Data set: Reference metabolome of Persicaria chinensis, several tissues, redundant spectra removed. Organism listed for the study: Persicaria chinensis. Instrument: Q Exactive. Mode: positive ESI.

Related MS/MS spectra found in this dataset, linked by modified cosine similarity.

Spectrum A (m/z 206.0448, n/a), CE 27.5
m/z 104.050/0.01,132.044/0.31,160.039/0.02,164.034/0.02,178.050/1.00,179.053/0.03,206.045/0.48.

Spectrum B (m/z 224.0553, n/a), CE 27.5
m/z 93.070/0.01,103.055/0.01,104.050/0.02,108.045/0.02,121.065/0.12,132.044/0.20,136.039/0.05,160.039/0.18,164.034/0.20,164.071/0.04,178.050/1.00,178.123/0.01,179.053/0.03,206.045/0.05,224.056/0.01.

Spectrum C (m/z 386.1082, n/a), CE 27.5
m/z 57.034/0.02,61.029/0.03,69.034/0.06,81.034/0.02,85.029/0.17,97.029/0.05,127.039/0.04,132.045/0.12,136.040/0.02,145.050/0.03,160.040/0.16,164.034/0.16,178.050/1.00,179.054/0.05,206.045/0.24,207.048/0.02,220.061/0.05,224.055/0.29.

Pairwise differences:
B vs A: delta m/z 18.011, +H2O
C vs B: delta m/z 162.053, +C6H10O5

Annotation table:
A: [M+H]+, C10H7NO4, O=C(O)c1cc(=O)c2cccc(O)c2[nH]1, xanthurenic acid [level 2]. Class: Quinolines and derivatives.
B: Likely formula C10H9NO5 ([M+H]+, ion C10H10NO5+).
C: Composition C16H20NO10+; not identified further. Confidence 1.00.
